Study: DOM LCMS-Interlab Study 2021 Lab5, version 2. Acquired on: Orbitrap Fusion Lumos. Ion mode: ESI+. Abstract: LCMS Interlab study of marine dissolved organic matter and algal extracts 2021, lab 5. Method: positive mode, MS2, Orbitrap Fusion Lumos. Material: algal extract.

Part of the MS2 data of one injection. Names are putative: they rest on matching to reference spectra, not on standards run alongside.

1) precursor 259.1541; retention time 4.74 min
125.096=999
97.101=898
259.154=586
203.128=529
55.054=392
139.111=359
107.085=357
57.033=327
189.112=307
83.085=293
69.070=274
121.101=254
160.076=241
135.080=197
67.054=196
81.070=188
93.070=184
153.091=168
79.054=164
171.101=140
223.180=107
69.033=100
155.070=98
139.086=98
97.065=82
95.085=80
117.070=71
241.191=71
The ion is C13H23O5+.

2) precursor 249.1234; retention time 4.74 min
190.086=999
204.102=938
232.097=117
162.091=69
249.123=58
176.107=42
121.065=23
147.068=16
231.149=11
Ion C13H17N2O3+, likely [M+H]+ of C13H16N2O3; structure open.
Chance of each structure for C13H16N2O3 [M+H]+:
- 30% 2-(5-methoxy-1,3-dimethyl-2-oxoindol-3-yl)acetamide, COc1ccc2c(c1)C(C)(CC(N)=O)C(=O)N2C
- 70% something else

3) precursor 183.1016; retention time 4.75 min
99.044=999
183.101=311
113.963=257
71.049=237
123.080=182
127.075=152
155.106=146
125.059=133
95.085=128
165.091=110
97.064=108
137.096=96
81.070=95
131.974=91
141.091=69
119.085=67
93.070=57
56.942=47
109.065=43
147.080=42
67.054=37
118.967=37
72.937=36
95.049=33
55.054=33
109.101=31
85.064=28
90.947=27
The ion is C10H15O3+.

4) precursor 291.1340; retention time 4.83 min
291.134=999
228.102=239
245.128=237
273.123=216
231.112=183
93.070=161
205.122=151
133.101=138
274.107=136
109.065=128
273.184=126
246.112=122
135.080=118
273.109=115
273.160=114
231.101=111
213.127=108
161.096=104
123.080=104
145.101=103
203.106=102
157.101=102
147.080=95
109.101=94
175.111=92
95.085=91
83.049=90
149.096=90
The ion is C15H19N2O4+.

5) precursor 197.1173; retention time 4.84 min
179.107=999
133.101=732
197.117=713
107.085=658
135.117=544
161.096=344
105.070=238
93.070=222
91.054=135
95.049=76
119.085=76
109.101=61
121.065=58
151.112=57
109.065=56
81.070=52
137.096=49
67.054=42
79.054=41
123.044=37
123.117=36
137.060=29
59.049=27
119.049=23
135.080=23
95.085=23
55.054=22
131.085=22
[M+H]+, C11H16O3, CC1(C)CC(O)CC2(C)OC(=O)C=C12, Loliolide [level 2]. Class: Organoheterocyclic compounds / Benzofurans.

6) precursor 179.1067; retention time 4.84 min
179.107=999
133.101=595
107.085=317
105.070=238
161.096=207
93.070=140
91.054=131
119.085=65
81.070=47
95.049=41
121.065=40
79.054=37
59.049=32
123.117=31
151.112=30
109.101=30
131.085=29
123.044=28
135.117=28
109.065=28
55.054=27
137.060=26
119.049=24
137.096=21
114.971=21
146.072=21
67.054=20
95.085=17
The ion is C11H15O2+.

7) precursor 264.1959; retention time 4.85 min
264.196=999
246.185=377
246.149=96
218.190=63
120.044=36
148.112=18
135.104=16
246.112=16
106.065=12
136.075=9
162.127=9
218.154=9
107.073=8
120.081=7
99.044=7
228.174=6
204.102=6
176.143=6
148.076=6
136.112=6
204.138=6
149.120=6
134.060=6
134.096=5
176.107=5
Ion C16H26NO2+, likely [M+H]+ of C16H25NO2; structure open.
Chance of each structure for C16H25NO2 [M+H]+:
- 10% 11-pyridin-4-ylundecanoic acid, O=C(O)CCCCCCCCCCc1ccncc1
- 9% 11-pyridin-2-ylundecanoic acid, O=C(O)CCCCCCCCCCc1ccccn1
- 81% something else

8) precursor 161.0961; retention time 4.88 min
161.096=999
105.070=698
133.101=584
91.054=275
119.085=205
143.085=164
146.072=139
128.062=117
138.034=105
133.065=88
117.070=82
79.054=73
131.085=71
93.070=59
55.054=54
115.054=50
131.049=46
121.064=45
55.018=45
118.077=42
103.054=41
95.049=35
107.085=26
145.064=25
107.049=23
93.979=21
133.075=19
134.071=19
The ion is C11H13O+. Possibly formed in the source.
